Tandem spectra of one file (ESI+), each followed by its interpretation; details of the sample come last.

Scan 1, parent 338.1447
95.0496:60 C6H7O+; 97.0290:83 C5H5O2+; 140.0706:62 C7H10NO2+ loss of C6H14O7; 144.0655:85 C6H10NO3+ loss of C7H14O6; 158.0810:73 C7H12NO3+ loss of C6H12O6; 162.0763:82 C6H12NO4+ loss of C7H12O5; 176.0920:94 C7H14NO4+ loss of C6H10O5; 188.0917:44 C8H14NO4+ loss of C5H10O5; 200.0920:46 C9H14NO4+ loss of C4H10O5; 242.1021:44 C11H16NO5+ loss of C2H8O4; 284.1118:51; 302.1236:215 C13H20NO7+ loss of 2 H2O; 320.1340:999 C13H22NO8+ loss of H2O; 338.1442:581 C13H24NO9+ precursor
Annotation?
Ion C13H24NO9+, likely [M+H]+ of C13H23NO9; structure open. Confidence 0.81. Elutes at 18 s.
Structure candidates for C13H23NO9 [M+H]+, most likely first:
  0.09 O=CC(NC1C=C(CO)C(O)C(O)C1O)C(O)C(O)C(O)CO
  0.04 OCC1=CC(NC2C(O)C(O)COC2(O)CO)C(O)C(O)C1O
  0.04 OCC1=CC(NC2OC(CO)C(O)C(O)C2O)C(O)C(O)C1O (in silico)
  0.03 OCC1=CC(NCC2OC(O)C(O)C(O)C2O)C(O)C(O)C1O (in silico)
  0.80 not listed

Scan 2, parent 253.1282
55.0551:85 C4H7+ loss of C6H14O7; 57.0344:31; 61.0293:76 C2H5O2+ loss of C8H16O5; 69.0344:135 C4H5O+ loss of C6H16O6; 71.0499:35; 73.0293:43 C3H5O2+ loss of C7H16O5; 73.0656:652 C4H9O+ loss of C6H12O6; 85.0291:999 C4H5O2+ loss of C6H16O5; 97.0292:200 C5H5O2+ loss of C5H16O5; 109.0291:82 C6H5O2+ loss of C4H16O5; 127.0392:196 C6H7O3+ loss of C4H14O4; 145.0499:225; 236.1291:34
What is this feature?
Ion C10H21O7+, likely [M+H]+ of C10H20O7; structure open. Confidence 0.99. Elutes at 24 s.

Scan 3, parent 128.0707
56.0502:27 C3H6N+ loss of C3H4O2; 72.0813:23 C4H10N+ loss of C2O2; 82.0374:21; 82.0657:377 C5H8N+ loss of CH2O2; 83.0859:31; 84.0449:586 C4H6NO+ loss of C2H4O; 100.0760:227 C5H10NO+ loss of CO; 110.0319:64; 110.0602:205 C6H8NO+ loss of H2O; 128.0705:999 C6H10NO2+ precursor
What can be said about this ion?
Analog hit: 5-aminopentanoate | NCCCCC(=O)O | [M+H-H2O]+ | delta +27.9949 | +CO. Ion formula C6H10NO2+. The formula is firmer than the structure. Elutes at 31 s.

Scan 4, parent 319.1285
105.0337:38; 229.0966:142 C13H13N2O2+ loss of C3H6O3; 253.0964:72 C15H13N2O2+ loss of CH6O3; 257.0918:181 C14H13N2O3+ loss of C2H6O2; 301.1178:999 C16H17N2O4+ loss of H2O; 319.1285:537 C16H19N2O5+ precursor
Identity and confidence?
Ion C16H19N2O5+, likely [M+H]+ of C16H18N2O5; structure open. Confidence 0.83. Elutes at 43 s.

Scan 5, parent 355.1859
105.0338:788 C7H5O+; 117.0334:31; 135.0439:91 C8H7O2+; 145.0282:99 C9H5O2+; 150.0911:87 C9H12NO+; 163.0387:999 C9H7O3+ loss of C8H20N2O3; 174.0911:248 C11H12NO+ loss of C6H15NO5; 176.1068:214 C11H14NO+ loss of C6H13NO5; 271.1436:362 C16H19N2O2+ loss of CH8O4; 301.1562:45 C17H21N2O3+ loss of 3 H2O; 319.1646:56 C17H23N2O4+ loss of 2 H2O; 337.1750:110 C17H25N2O5+ loss of H2O; 355.1857:220 C17H27N2O6+ precursor
Annotation?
Tentative composition C17H27N2O6+. Confidence 0.59. Elutes at 44 s.

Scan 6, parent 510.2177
69.0341:55 C4H5O+; 85.0290:373 C4H5O2+; 97.0289:105 C5H5O2+; 119.0494:51; 127.0391:123 C6H7O3+; 140.0677:66; 145.0495:144 C6H9O4+; 151.0751:999 C9H11O2+; 163.0595:38 C6H11O5+; 169.0855:193 C9H13O3+; 193.0852:32; 277.1069:38; 295.1186:36; 325.1110:34; 331.1370:40; 510.2161:46 C21H36NO13+ precursor
Best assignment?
Level 3: related to the [M+NH4]+ ion of jasminoside R, CC1=C(C(=O)OC2OC(COC3OC(CO)C(O)C(O)C3O)C(O)C(O)C2O)C(C)(C)CC=C1, with +O -CH2 (+1.9793 Da). Likely C21H32O13, observed as [M+NH4]+. Treat the relationship as a lead only. Elutes at 47 s.

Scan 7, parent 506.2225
71.0498:193 C4H7O+; 85.0289:288 C4H5O2+; 103.0546:93 C8H7+; 129.0546:100 C6H9O3+; 131.0491:999 C9H7O+; 147.0652:36; 163.0751:670 C10H11O2+; 193.0499:40 C10H9O4+
Which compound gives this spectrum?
Ion C22H36NO12+, likely [M+NH4]+ of C22H32O12; structure open. Confidence 0.99. Elutes at 53 s.
Structure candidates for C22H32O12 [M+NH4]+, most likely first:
  0.19 COc1cc(C=CCO)ccc1OC1OC(COC2OC(C)C(O)C(O)C2O)C(O)C(O)C1O
  0.81 not listed

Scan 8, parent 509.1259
59.0201:9; 201.8605:12; 215.0311:110 C10H8NaO4+; 229.0678:12 C8H14NaO6+; 317.0834:143 C11H18NaO9+ loss of C10H8O4; 509.1260:999 C21H26NaO13+ precursor
What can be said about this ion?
The ion is C21H26NaO13+. Confidence 0.99. Elutes at 54 s.
Structure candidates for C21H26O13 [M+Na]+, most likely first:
  0.07 Cc1cc(=O)c2c(O)cc(OC3OC(COC4OCC(O)C(O)C4O)C(O)C(O)C3O)cc2o1
  0.04 Fabiatrin, COc1cc2ccc(=O)oc2cc1OC1OC(COC2OCC(O)C(O)C2O)C(O)C(O)C1O
  0.89 not listed

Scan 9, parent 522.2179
103.0545:128 C8H7+; 131.0491:999 C9H7O+; 163.0751:464 C10H11O2+
Identity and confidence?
Ion C22H36NO13+, likely [M+NH4]+ of C22H32O13; structure open. Confidence 1.00. Elutes at 56 s.

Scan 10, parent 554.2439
85.0290:167 C4H5O2+; 97.0286:42 C5H5O2+; 107.0494:92 C7H7O+; 127.0389:65 C6H7O3+; 135.0801:67 C9H11O+; 145.0495:45 C6H9O4+; 163.0751:252 C10H11O2+; 167.0699:481 C9H11O3+; 195.1013:246 C11H15O3+; 213.1117:999 C11H17O4+
Best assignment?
The ion is C23H40NO14+. Confidence 1.00. Elutes at 58 s.

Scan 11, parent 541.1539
57.9971:34; 85.9805:33; 91.9694:43; 172.0766:44; 185.0426:90 C6H10NaO5+; 203.0526:136 C6H12NaO6+; 245.9529:35; 271.3327:37; 288.1842:42; 333.0781:44 C11H18NaO10+; 335.0927:47 C20H15O5+; 343.3692:39; 361.0859:67; 379.1000:584 C16H20NaO9+ loss of C6H10O5; 388.6708:38; 409.1830:66 C19H30NaO8+ loss of C3O6; 451.6880:39; 473.1058:88; 541.1508:999 C22H30NaO14+ precursor
Annotation?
Ion C22H30NaO14+, likely [M+Na]+ of C22H30O14; structure open. Confidence 0.94. Elutes at 66 s.

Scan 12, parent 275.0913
55.0549:70 C4H7+; 83.0498:589 C5H7O+ loss of C10H8O4; 91.9629:49; 95.0497:122 C6H7O+ loss of C9H8O4; 95.8611:35; 97.0288:55 C5H5O2+ loss of C10H10O3; 107.0495:999 C7H7O+ loss of C8H8O4; 111.0446:74 C6H7O2+ loss of C9H8O3; 112.8714:39; 119.0491:35; 121.0283:44 C7H5O2+ loss of C8H10O3; 123.0443:135 C7H7O2+ loss of C8H8O3; 147.0440:419 C9H7O2+ loss of C6H8O3; 151.0392:207 C8H7O3+ loss of C7H8O2; 169.0496:648 C8H9O4+ loss of C7H6O; 173.0597:325 C11H9O2+ loss of C4H6O3; 187.0754:273 C12H11O2+ loss of C3H4O3; 197.0596:47 C13H9O2+ loss of C2H6O3; 213.0904:70 C14H13O2+ loss of CH2O3; 231.1013:39; 257.0808:120 C15H13O4+ loss of H2O
Which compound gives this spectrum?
The ion is C15H15O5+. Confidence 0.99. Elutes at 70 s.

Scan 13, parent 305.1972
55.0550:21 C4H7+; 57.0454:21 C2H5N2+; 70.0658:105 C4H8N+; 72.0816:236 C4H10N+; 91.0546:18 C7H7+; 98.0605:43 C5H8NO+; 111.0917:29 C6H11N2+ loss of C10H14N2O2; 115.0544:78 C9H7+ loss of C7H18N4O2; 117.0702:31 C9H9+ loss of C7H16N4O2; 128.1178:25 C6H14N3+ loss of C10H11NO2; 129.1025:21 C6H13N2O+ loss of C10H12N2O; 134.0966:23 C9H12N+ loss of C7H13N3O2; 144.0806:34 C10H10N+ loss of C6H15N3O2; 145.0285:46 C9H5O2+ loss of C7H20N4; 145.0758:23 C9H9N2+ loss of C7H16N2O2; 148.0756:28 C9H10NO+ loss of C7H15N3O; 159.0920:22 C10H11N2+ loss of C6H14N2O2; 160.0753:71 C10H10NO+ loss of C6H15N3O; 172.0757:31 C11H10NO+ loss of C5H15N3O; 177.0543:44 C8H7N3O2+•; 214.1216:56 C12H14N4+•; 231.1477:49; 232.1334:99 C14H18NO2+ loss of C2H7N3; 249.1593:22 C14H21N2O2+ loss of C2H4N2; 253.8810:21; 270.1584:25; 288.1694:21; 305.1969:999 C16H25N4O2+ precursor
What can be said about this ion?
Tentative composition C16H25N4O2+. Confidence 0.69. Elutes at 71 s.

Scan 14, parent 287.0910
50.0602:75; 52.9048:67; 89.9169:80; 91.9620:92; 97.0290:126 C5H5O2+ loss of C11H10O3; 99.0444:254 C5H7O2+ loss of C11H8O3; 99.0787:68; 107.0499:78 C7H7O+ loss of C9H8O4; 133.1600:71; 151.0388:106 C8H7O3+ loss of C8H8O2; 155.0853:234 C12H11+ loss of C4H4O5; 161.0599:98 C10H9O2+ loss of C6H6O3; 181.0648:98 C13H9O+ loss of C3H6O4; 183.0802:337 C13H11O+ loss of C3H4O4; 189.0543:107 C11H9O3+ loss of C5H6O2; 198.0672:89 C13H10O2+•; 205.0490:192 C11H9O4+ loss of C5H6O; 211.0750:146 C14H11O2+ loss of C2H4O3; 213.0544:91 C13H9O3+ loss of C3H6O2; 217.0864:126 C13H13O3+ loss of C3H2O2; 227.0702:170 C14H11O3+ loss of C2H4O2; 228.0802:126; 241.0852:322 C15H13O3+ loss of CH2O2; 243.1009:444 C15H15O3+ loss of CO2; 245.0812:81 C14H13O4+ loss of C2H2O; 259.0969:113 C15H15O4+ loss of CO; 269.0804:320 C16H13O4+ loss of H2O; 287.0908:999 C16H15O5+ precursor
Best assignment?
Tentative composition C16H15O5+. Confidence 0.54. Elutes at 76 s.

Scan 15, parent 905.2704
69.0343:37; 83.0499:107 C5H7O+; 111.0444:56 C6H7O2+; 119.0492:61 C8H7O+; 121.0285:978 C7H5O2+; 147.0439:999 C9H7O2+; 271.0599:294 C15H11O5+; 289.0702:335 C15H13O6+; 293.1016:246 C15H17O6+; 313.0695:68 C17H13O6+; 381.0970:39; 433.1097:47 C28H17O5+; 725.2032:52; 887.2555:44
Which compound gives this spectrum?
Ion C42H49O22+, likely [M+H]+ of C42H48O22; structure open. Confidence 0.94. Elutes at 87 s.

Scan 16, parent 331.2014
117.0340:36; 145.0284:139; 146.0318:94; 146.0593:40 C9H8NO+ loss of C10H19NO2; 160.0756:374 C10H10NO+ loss of C9H17NO2; 172.0759:56 C11H10NO+ loss of C8H17NO2; 177.0544:210; 178.0579:270; 184.0757:74 C12H10NO+ loss of C7H17NO2; 185.0837:79; 186.0913:83 C12H12NO+ loss of C7H15NO2; 198.0913:31 C13H12NO+ loss of C6H15NO2; 200.1069:32 C13H14NO+ loss of C6H13NO2; 268.1692:35 C18H22NO+ loss of CH5NO2; 296.1626:42; 302.1748:314 C18H24NO3+ loss of CH3N; 313.1257:66; 314.1746:999 C19H24NO3+ loss of NH3; 331.2033:241 C19H27N2O3+ precursor
What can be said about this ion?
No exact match. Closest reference: Piperine, O=C(C=CC=Cc1ccc2c(c1)OCO2)N1CCCCC1 ([M+NH4]+ 303.1703), shifted by +28.0313 (+C2H4). Ion C19H27N2O3+, neutral C19H23NO3. Treat the relationship as a lead only. Elutes at 88 s.

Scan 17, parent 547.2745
73.0290:33; 81.0708:33; 85.0292:40 C4H5O2+; 100.0426:30; 111.0803:56 C7H11O+; 127.0396:35; 144.0275:37; 147.0805:36; 165.0913:34; 177.1272:444 C12H17O+; 205.1584:53 C14H21O+; 217.1590:83 C15H21O+; 235.1689:763 C15H23O2+; 253.1797:999 C15H25O3+; 415.2307:77
Best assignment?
Ion C26H43O12+, likely [M+H]+ of C26H42O12; structure open. Confidence 0.99. Elutes at 91 s.
Structure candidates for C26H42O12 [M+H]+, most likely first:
  0.12 CC1=C2CC(C(C)(CO)OC3OC(COC4OCC(O)C(O)C4O)C(O)C(O)C3O)CCC2(C)CCC1=O (in silico)
  0.04 CC1=CC(=O)CC(C)C12CCC(C(C)(O)COC1OC(COC3OCC(O)C(O)C3O)C(O)C(O)C1O)C2 (in silico)
  0.84 not listed

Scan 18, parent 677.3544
112.1125:40; 119.0492:75 C8H7O+; 123.0441:117 C7H7O2+; 147.0439:535 C9H7O2+; 165.0547:142 C9H9O3+; 177.0550:38; 221.1286:70 C12H17N2O2+; 222.1123:999 C12H16NO3+; 293.1855:578 C16H25N2O3+; 439.2214:34; 531.3157:88; 677.3536:807 C37H49N4O8+ precursor
Which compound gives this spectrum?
Ion C37H49N4O8+, likely [M+H]+ of C37H48N4O8; structure open. Confidence 0.97. Elutes at 92 s.

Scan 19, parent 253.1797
57.0343:173 C3H5O+ loss of C12H20O2; 69.0706:317 C5H9+ loss of C10H16O3; 71.0864:56 C5H11+ loss of C10H14O3; 75.0447:330 C3H7O2+ loss of C12H18O; 81.0704:217 C6H9+ loss of C9H16O3; 87.0448:66 C4H7O2+ loss of C11H18O; 87.0809:90 C5H11O+ loss of C10H14O2; 93.0550:263 C3H9O3+ loss of C12H16; 93.0698:92 C7H9+ loss of C8H16O3; 105.0706:71 C8H9+ loss of C7H16O3; 107.0494:201 C7H7O+ loss of C8H18O2; 107.0857:106 C8H11+ loss of C7H14O3; 111.0805:248 C7H11O+ loss of C8H14O2; 121.0647:48 C8H9O+ loss of C7H16O2; 121.1007:84 C9H13+ loss of C6H12O3; 133.1013:89 C10H13+ loss of C5H12O3; 147.1168:97 C11H15+ loss of C4H10O3; 157.1013:61 C12H13+ loss of C3H12O3; 159.1163:54 C12H15+ loss of C3H10O3; 161.1170:171 C8H17O3+ loss of C7H8; 165.0910:170 C10H13O2+ loss of C5H12O; 175.1111:71 C12H15O+ loss of C3H10O2; 177.1271:834 C12H17O+ loss of C3H8O2; 199.1468:54; 205.1587:57 C14H21O+ loss of CH4O2; 217.1590:171 C15H21O+ loss of 2 H2O; 235.1686:999 C15H23O2+ loss of H2O; 253.1799:176 C15H25O3+ precursor
What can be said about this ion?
Ion C15H25O3+, likely [M+H]+ of C15H24O3; structure open. Confidence 0.75. Elutes at 103 s.

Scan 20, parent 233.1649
72.0814:999 C4H10N+ loss of C10H11NO; 84.9601:40; 120.0809:154 C8H10N+ loss of C6H11NO; 162.0909:63 C10H12NO+ loss of C4H9N; 174.1267:83; 216.1383:145 C14H18NO+ loss of NH3; 233.1662:70 C14H21N2O+ precursor
What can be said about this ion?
Tentative composition C14H21N2O+. Confidence 0.84. Elutes at 110 s.

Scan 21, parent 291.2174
55.0553:40 C4H7+; 64.0535:34; 72.0814:251 C4H10N+; 91.0551:43 C7H7+; 97.0762:52 C5H9N2+ loss of C11H18N2O; 122.0962:93 C8H12N+ loss of C8H15N3O; 129.1022:76 C6H13N2O+ loss of C10H14N2; 164.1071:103 C10H14NO+ loss of C6H13N3; 176.1435:104 C12H18N+ loss of C4H9N3O; 217.1692:123 C14H21N2+ loss of C2H6N2O; 218.1533:451 C14H20NO+ loss of C2H7N3; 235.1805:118 C14H23N2O+ loss of C2H4N2; 260.1753:111 C15H22N3O+ loss of CH5N; 274.1915:69 C16H24N3O+ loss of NH3; 291.2171:999 C16H27N4O+ precursor
Which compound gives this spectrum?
Formula C16H26N4O ([M+H]+), rings plus double bonds: 6. No structure assigned. Elutes at 127 s.

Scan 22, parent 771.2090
69.0341:57 C4H5O+; 83.0496:102 C5H7O+; 85.0288:46 C4H5O2+; 111.0441:66 C6H7O2+; 137.0594:33; 145.0282:309 C9H5O2+; 177.0544:999 C10H9O3+; 287.0547:946 C15H11O6+; 287.0894:66; 323.1120:322 C16H19O7+
What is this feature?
The ion is C37H39O18+. Likely class: Flavonoids. Confidence 0.99. Elutes at 130 s.

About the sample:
Sample origin: Solanum tuberosum
Instrument: Orbitrap
This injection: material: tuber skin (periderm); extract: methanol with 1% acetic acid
